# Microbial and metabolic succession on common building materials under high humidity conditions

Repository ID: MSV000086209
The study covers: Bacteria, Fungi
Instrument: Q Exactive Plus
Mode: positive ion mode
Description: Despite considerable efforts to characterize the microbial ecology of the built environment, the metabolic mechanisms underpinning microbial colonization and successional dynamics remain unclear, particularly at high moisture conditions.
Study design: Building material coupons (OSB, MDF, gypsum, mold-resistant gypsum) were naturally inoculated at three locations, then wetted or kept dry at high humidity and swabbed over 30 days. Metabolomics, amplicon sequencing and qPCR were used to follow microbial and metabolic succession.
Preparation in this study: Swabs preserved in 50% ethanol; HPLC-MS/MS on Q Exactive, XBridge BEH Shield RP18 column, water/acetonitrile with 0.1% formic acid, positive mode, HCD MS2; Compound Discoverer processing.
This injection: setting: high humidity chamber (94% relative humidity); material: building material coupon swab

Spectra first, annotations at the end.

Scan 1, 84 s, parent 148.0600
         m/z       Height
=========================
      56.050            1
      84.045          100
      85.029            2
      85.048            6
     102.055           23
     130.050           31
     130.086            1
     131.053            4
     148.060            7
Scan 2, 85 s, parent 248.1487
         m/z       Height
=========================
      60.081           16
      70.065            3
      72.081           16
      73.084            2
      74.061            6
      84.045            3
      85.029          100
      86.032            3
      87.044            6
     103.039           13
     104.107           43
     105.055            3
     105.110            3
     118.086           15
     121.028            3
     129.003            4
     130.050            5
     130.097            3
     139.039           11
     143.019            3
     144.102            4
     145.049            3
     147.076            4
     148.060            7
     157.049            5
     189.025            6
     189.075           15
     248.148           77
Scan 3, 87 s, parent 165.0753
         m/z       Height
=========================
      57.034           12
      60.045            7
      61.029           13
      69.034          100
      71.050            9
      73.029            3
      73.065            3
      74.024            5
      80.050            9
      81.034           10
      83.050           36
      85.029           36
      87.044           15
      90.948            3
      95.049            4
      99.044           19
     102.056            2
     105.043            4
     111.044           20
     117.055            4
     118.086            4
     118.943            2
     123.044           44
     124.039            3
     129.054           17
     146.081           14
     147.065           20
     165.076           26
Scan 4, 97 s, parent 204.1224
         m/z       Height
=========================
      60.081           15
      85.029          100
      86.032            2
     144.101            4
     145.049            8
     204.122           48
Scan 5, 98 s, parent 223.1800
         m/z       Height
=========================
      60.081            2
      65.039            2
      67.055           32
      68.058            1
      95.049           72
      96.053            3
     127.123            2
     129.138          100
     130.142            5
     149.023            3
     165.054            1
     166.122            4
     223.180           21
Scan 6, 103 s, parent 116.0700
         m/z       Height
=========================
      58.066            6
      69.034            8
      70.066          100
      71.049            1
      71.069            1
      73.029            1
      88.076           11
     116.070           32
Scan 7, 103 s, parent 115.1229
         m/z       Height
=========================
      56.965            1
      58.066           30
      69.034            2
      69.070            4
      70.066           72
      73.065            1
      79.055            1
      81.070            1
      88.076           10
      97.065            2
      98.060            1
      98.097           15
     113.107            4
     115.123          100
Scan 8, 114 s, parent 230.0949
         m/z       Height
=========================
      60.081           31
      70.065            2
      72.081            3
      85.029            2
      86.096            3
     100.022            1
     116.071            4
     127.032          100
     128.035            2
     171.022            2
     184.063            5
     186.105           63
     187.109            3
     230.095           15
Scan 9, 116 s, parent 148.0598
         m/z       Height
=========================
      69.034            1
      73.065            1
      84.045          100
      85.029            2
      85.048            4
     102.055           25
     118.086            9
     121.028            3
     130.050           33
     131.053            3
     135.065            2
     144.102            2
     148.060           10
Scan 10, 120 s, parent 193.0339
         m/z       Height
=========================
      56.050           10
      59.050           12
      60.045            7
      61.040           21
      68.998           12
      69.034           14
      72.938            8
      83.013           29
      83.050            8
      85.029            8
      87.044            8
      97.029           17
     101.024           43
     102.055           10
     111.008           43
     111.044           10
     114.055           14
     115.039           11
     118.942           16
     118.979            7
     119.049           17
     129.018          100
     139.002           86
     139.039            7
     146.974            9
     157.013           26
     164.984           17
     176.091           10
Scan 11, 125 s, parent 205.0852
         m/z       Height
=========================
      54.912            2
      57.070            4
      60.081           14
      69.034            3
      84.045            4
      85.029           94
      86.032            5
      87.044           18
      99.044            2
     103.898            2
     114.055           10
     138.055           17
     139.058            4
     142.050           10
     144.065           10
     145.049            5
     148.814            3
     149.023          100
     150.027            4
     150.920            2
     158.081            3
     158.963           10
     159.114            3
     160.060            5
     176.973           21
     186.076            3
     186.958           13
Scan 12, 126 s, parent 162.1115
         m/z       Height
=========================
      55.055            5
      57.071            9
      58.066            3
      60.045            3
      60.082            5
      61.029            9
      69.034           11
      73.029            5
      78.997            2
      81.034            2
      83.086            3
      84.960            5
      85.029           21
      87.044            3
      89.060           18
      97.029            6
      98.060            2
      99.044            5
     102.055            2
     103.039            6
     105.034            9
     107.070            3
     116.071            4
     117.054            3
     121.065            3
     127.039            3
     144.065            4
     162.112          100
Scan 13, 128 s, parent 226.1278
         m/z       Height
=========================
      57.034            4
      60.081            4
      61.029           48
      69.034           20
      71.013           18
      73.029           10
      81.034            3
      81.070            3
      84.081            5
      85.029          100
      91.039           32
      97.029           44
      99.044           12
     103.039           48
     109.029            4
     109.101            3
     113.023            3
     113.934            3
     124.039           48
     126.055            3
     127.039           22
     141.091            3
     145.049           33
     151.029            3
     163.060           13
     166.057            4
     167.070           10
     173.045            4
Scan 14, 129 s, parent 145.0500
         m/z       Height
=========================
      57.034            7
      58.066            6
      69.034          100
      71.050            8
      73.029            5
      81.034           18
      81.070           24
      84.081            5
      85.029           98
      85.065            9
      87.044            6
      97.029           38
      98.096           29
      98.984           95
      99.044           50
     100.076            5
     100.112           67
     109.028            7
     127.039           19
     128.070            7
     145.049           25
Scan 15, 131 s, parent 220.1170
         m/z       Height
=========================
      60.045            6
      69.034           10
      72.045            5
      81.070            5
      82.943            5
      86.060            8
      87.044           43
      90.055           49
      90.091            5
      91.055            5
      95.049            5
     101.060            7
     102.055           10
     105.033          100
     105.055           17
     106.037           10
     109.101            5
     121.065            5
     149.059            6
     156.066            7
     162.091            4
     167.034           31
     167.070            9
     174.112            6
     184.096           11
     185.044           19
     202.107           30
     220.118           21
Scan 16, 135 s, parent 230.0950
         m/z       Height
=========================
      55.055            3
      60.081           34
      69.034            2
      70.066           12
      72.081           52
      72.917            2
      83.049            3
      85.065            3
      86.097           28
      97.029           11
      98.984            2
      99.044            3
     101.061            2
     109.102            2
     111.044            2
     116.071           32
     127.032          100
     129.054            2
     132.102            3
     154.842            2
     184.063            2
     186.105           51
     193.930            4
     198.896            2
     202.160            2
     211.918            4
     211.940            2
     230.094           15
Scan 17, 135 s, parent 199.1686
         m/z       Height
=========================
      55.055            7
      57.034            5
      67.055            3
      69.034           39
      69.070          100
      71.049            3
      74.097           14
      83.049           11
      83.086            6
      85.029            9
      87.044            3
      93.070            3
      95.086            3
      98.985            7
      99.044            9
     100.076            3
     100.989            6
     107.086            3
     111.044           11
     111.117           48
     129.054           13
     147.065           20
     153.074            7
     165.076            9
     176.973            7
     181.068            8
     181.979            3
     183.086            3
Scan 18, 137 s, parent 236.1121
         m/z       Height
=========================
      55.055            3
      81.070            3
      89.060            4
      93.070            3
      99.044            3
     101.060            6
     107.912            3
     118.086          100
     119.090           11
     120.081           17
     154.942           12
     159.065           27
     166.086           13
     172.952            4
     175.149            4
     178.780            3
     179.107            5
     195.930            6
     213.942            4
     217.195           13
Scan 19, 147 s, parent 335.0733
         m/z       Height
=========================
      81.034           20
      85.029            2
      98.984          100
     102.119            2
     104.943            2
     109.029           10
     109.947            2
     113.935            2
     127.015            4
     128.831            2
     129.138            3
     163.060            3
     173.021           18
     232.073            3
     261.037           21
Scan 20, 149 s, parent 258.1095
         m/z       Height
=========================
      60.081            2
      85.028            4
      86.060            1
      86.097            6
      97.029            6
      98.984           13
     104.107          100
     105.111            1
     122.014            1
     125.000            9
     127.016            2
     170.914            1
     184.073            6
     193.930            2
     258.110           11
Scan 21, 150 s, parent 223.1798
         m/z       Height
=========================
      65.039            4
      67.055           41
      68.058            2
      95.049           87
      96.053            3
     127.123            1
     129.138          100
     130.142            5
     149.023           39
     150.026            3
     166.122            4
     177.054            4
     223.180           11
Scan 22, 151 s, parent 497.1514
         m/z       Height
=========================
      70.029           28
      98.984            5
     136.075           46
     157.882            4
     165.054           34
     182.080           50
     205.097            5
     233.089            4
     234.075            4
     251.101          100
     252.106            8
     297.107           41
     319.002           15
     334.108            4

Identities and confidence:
1 (148.0600): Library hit: glutamic acid; C5H9NO4; [M+H]+; NC(CCC(=O)O)C(=O)O.
Assigned peaks: m/z 148.060 C5H10NO4+ precursor | m/z 130.050 C5H8NO3+ (loss of H2O) | m/z 102.055 C4H8NO2+ (loss of CH2O2) | m/z 85.029 C4H5O2+ (loss of CH5NO2) | m/z 84.045 C4H6NO+ (loss of CH2O2 + H2O) | m/z 56.050 C3H6N+ (loss of C2H4O4)
2 (248.1487): CAR 4:0;O, C11H21NO5, [M+H]+; acylcarnitine by its class-specific fragments.
Assigned peaks: m/z 248.148 C11H22NO5+ precursor | m/z 189.075 C8H13O5+ (loss of C3H9N) | m/z 148.060 C5H10NO4+ | m/z 144.102 C7H14NO2+ | m/z 130.050 C5H8NO3+ | m/z 118.086 C5H12NO2+ | m/z 104.107 C5H14NO+ | m/z 103.039 C4H7O3+ | m/z 87.044 C4H7O2+ | m/z 85.029 C4H5O2+ | m/z 74.061 C3H8NO+ | m/z 72.081 C4H10N+ | m/z 60.081 C3H10N+
3 (165.0753): The ion is C6H13O5+.
Assigned peaks: m/z 165.076 C6H13O5+ precursor | m/z 147.065 C6H11O4+ (loss of H2O) | m/z 129.054 C6H9O3+ (loss of 2 H2O) | m/z 111.044 C6H7O2+ (loss of 3 H2O) | m/z 99.044 C5H7O2+ (loss of CH6O3) | m/z 87.044 C4H7O2+ (loss of C2H6O3) | m/z 85.029 C4H5O2+ (loss of C2H8O3) | m/z 83.050 C5H7O+ (loss of CH6O4) | m/z 81.034 C5H5O+ (loss of CH8O4) | m/z 71.050 C4H7O+ (loss of C2H6O4) | m/z 69.034 C4H5O+ (loss of C2H8O4) | m/z 61.029 C2H5O2+ | m/z 57.034 C3H5O+
Possible structures (probability): 0.30 Mannitol, OCC(O)C(O)C(O)C(O)CO as [M+H-H2O]+ | 0.08 1,5-anhydro-glucitol, OCC1OCC(O)C(O)C1O as [M+H]+ | 0.04 2-(hydroxymethyl)pentane-1,2,3,4,5-pentol, OCC(O)C(O)C(O)(CO)CO as [M+H-H2O]+ | 0.03 OCC(O)C(O)C(O)CC(O)O as [M+H-H2O]+ (in silico) | 0.55 not listed
4 (204.1224): Putatively Acetylcarnitine (C9H18NO4, [M]+): CC(=O)OC(CC(=O)O)C[N+](C)(C)C Shorthand CAR 2:0.
Assigned peaks: m/z 204.122 C9H18NO4+ precursor | m/z 145.049 C6H9O4+ from *CC(CC(=O)O)OC(C)=O | m/z 144.101 C7H14NO2+ (loss of C2H4O2) | m/z 85.029 C4H5O2+ acylcarnitine marker | m/z 60.081 C3H10N+ protonated trimethylamine
5 (223.1800): The ion is C13H23N2O+.
Assigned peaks: m/z 223.180 C13H23N2O+ precursor | m/z 166.122 C10H16NO+ (loss of C3H7N) | m/z 129.138 C7H17N2+ (loss of C6H6O) | m/z 95.049 C6H7O+ | m/z 67.055 C5H7+
6 (116.0700): The ion is C5H10NO2+. Likely class: Carboxylic acids and derivatives.
Assigned peaks: m/z 116.070 C5H10NO2+ precursor | m/z 88.076 C4H10NO+ (loss of CO) | m/z 70.066 C4H8N+ (loss of CH2O2) | m/z 69.034 C4H5O+ (loss of CH5NO) | m/z 58.066 C3H8N+ (loss of C2H2O2)
7 (115.1229): The ion is C6H15N2+.
Assigned peaks: m/z 115.123 C6H15N2+ precursor | m/z 98.097 C6H12N+ (loss of NH3) | m/z 70.066 C4H8N+ (loss of C2H7N) | m/z 69.070 C5H9+ (loss of CH6N2) | m/z 58.066 C3H8N+ (loss of C3H7N)
8 (230.0949): The ion is C9H16N3O2S+.
Assigned peaks: m/z 230.095 C9H16N3O2S+ precursor | m/z 186.105 C8H16N3S+ (loss of CO2) | m/z 127.032 C5H7N2S+ | m/z 60.081 C3H10N+
9 (148.0598): Level 2: glutamic acid | C5H9NO4 | [M+H]+ | C(CC(N)C(=O)O)C(=O)O.
Assigned peaks: m/z 148.060 C5H10NO4+ precursor | m/z 130.050 C5H8NO3+ (loss of H2O) | m/z 102.055 C4H8NO2+ (loss of CH2O2) | m/z 85.029 C4H5O2+ (loss of CH5NO2) | m/z 84.045 C4H6NO+ (loss of CH2O2 + H2O)
10 (193.0339): Ion C6H9O7+, likely [M+H]+ of C6H8O7; structure open.
Assigned peaks: m/z 157.013 C6H5O5+ (loss of 2 H2O) | m/z 129.018 C5H5O4+ (loss of CH2O2 + H2O) | m/z 115.039 C5H7O3+ (loss of CH2O4) | m/z 111.008 C5H3O3+ (loss of CH6O4) | m/z 101.024 C4H5O3+ (loss of C2H4O4) | m/z 97.029 C5H5O2+ (loss of CH4O5) | m/z 87.044 C4H7O2+ | m/z 85.029 C4H5O2+ | m/z 83.013 C4H3O2+ | m/z 69.034 C4H5O+ | m/z 68.998 C3HO2+ | m/z 59.050 C3H7O+
Possible structures for C6H8O7 [M+H]+ (probability): 0.42 Citric acid, O=C(O)CC(O)(CC(=O)O)C(=O)O | 0.17 2,3,4,5-tetrahydroxy-6-oxohex-2-enoic acid, O=CC(O)C(O)C(O)=C(O)C(=O)O | 0.05 2-[(3R)-3,5,5-trihydroxy-2-oxooxolan-3-yl]acetic acid, O=C(O)CC1(O)CC(O)(O)OC1=O | 0.05 3,5,6-trihydroxy-4-oxooxane-2-carboxylic acid, O=C1C(O)C(O)OC(C(=O)O)C1O | 0.31 not listed
11 (205.0852): The ion is C12H13O3+.
Assigned peaks: m/z 149.023 C8H5O3+ (loss of C4H8) | m/z 87.044 C4H7O2+ | m/z 85.029 C4H5O2+ | m/z 57.070 C4H9+
Possible structures for C12H14O4 [M+H-H2O]+ (probability): 0.27 Monobutyl phthalate, CCCCOC(=O)c1ccccc1C(=O)O | 0.06 Diethyl phthalate, CCOC(=O)c1ccccc1C(=O)OCC | 0.67 not listed
12 (162.1115): The ion is C7H16NO3+.
Assigned peaks: m/z 162.112 C7H16NO3+ precursor | m/z 117.054 C5H9O3+ (loss of C2H7N) | m/z 116.071 C5H10NO2+ (loss of C2H6O) | m/z 107.070 C4H11O3+ (loss of C3H5N) | m/z 103.039 C4H7O3+ (loss of C3H9N) | m/z 102.055 C4H8NO2+ (loss of C3H8O) | m/z 99.044 C5H7O2+ (loss of C2H9NO) | m/z 98.060 C5H8NO+ (loss of C2H8O2) | m/z 89.060 C4H9O2+ (loss of C3H7NO) | m/z 87.044 C4H7O2+ (loss of C3H9NO) | m/z 85.029 C4H5O2+ (loss of C3H11NO) | m/z 83.086 C6H11+ (loss of CH5NO3) | m/z 81.034 C5H5O+ (loss of C2H11NO2) | m/z 73.029 C3H5O2+ (loss of C4H11NO) | m/z 69.034 C4H5O+ (loss of C3H11NO2) | m/z 61.029 C2H5O2+ | m/z 60.082 C3H10N+ | m/z 60.045 C2H6NO+ | m/z 58.066 C3H8N+ | m/z 57.071 C4H9+ | m/z 55.055 C4H7+
13 (226.1278): The ion is C8H20NO6+.
Assigned peaks: m/z 163.060 C6H11O5+ (loss of C2H9NO) | m/z 145.049 C6H9O4+ (loss of C2H11NO2) | m/z 127.039 C6H7O3+ (loss of C2H13NO3) | m/z 103.039 C4H7O3+ | m/z 99.044 C5H7O2+ | m/z 97.029 C5H5O2+ | m/z 91.039 C3H7O3+ | m/z 85.029 C4H5O2+ | m/z 73.029 C3H5O2+ | m/z 71.013 C3H3O2+ | m/z 69.034 C4H5O+ | m/z 61.029 C2H5O2+ | m/z 57.034 C3H5O+
14 (145.0500): The ion is C6H9O4+.
Assigned peaks: m/z 145.049 C6H9O4+ precursor | m/z 127.039 C6H7O3+ (loss of H2O) | m/z 109.028 C6H5O2+ (loss of 2 H2O) | m/z 99.044 C5H7O2+ (loss of CH2O2) | m/z 97.029 C5H5O2+ (loss of CH4O2) | m/z 87.044 C4H7O2+ (loss of C2H2O2) | m/z 85.029 C4H5O2+ (loss of C2H4O2) | m/z 81.034 C5H5O+ (loss of CH2O2 + H2O) | m/z 73.029 C3H5O2+ (loss of C3H4O2) | m/z 71.050 C4H7O+ (loss of C2H2O3) | m/z 69.034 C4H5O+ (loss of C2H4O3) | m/z 57.034 C3H5O+ (loss of C3H4O3)
15 (220.1170): Ion C9H18NO5+, likely [M+H]+ of C9H17NO5; structure open.
Assigned peaks: m/z 220.118 C9H18NO5+ precursor | m/z 202.107 C9H16NO4+ (loss of H2O) | m/z 184.096 C9H14NO3+ (loss of 2 H2O) | m/z 174.112 C8H16NO3+ (loss of CH2O2) | m/z 167.070 C9H11O3+ (loss of 2 H2O + NH3) | m/z 156.066 C7H10NO3+ (loss of C2H8O2) | m/z 149.059 C9H9O2+ (loss of H9NO3) | m/z 121.065 C8H9O+ (loss of CH9NO4) | m/z 109.101 C8H13+ | m/z 105.055 C4H9O3+ | m/z 105.033 C7H5O+ | m/z 102.055 C4H8NO2+ | m/z 101.060 C5H9O2+ | m/z 95.049 C6H7O+ | m/z 91.055 C7H7+ | m/z 90.091 C4H12NO+ | m/z 90.055 C3H8NO2+ | m/z 87.044 C4H7O2+ | m/z 86.060 C4H8NO+ | m/z 81.070 C6H9+ | m/z 72.045 C3H6NO+ | m/z 69.034 C4H5O+ | m/z 60.045 C2H6NO+
Possible structures for C9H17NO5 [M+H]+ (probability): 0.33 pantothenic acid, CC(C)(CO)C(O)C(=O)NCCC(=O)O | 0.67 not listed
16 (230.0950): The ion is C9H16N3O2S+.
Assigned peaks: m/z 230.094 C9H16N3O2S+ precursor | m/z 186.105 C8H16N3S+ (loss of CO2) | m/z 127.032 C5H7N2S+ | m/z 116.071 C5H10NO2+ | m/z 97.029 C5H5O2+ | m/z 86.097 C5H12N+ | m/z 72.081 C4H10N+ | m/z 70.066 C4H8N+ | m/z 60.081 C3H10N+
17 (199.1686): The ion is C12H23O2+.
Assigned peaks: m/z 111.117 C8H15+ (loss of C4H8O2) | m/z 99.044 C5H7O2+ | m/z 85.029 C4H5O2+ | m/z 83.086 C6H11+ | m/z 83.049 C5H7O+ | m/z 69.070 C5H9+ | m/z 69.034 C4H5O+ | m/z 57.034 C3H5O+ | m/z 55.055 C4H7+
18 (236.1121): The ion is C9H18NO6+.
Assigned peaks: m/z 159.065 C7H11O4+ (loss of C2H7NO2) | m/z 101.060 C5H9O2+
19 (335.0733): Ion C9H20O11P+, likely [M+H]+ of C9H19O11P; structure open.
Assigned peaks: m/z 261.037 C6H14O9P+ (loss of C3H6O2) | m/z 173.021 C3H10O6P+ | m/z 127.015 C2H8O4P+ | m/z 109.029 C6H5O2+ | m/z 98.984 H4O4P+ | m/z 81.034 C5H5O+
Possible structures for C9H19O11P [M+H]+ (probability): 0.39 Glycerylphosphoinositol, O=P(O)(OCC(O)CO)OC1C(O)C(O)C(O)C(O)C1O | 0.04 O=P(O)(OCC(O)CO)OC1OC(CO)C(O)C(O)C1O | 0.03 O=P(O)(OC(CO)CO)OC1C(O)C(O)C(O)C(O)C1O (in silico) | 0.54 not listed
20 (258.1095): No annotation.
21 (223.1798): Ion C13H23N2O+, likely [M+H]+ of C13H22N2O; structure open.
Assigned peaks: m/z 223.180 C13H23N2O+ precursor | m/z 166.122 C10H16NO+ (loss of C3H7N) | m/z 129.138 C7H17N2+ (loss of C6H6O) | m/z 95.049 C6H7O+ | m/z 67.055 C5H7+
Possible structures for C13H22N2O [M+H]+ (probability): 0.28 Nigragillin, CC=CC=CC(=O)N1CC(C)N(C)CC1C | 0.10 1-(2,4,6-trimethylpiperazin-1-yl)hexa-2,4-dien-1-one, CC=CC=CC(=O)N1C(C)CN(C)CC1C | 0.62 not listed
22 (497.1514): Unassigned.
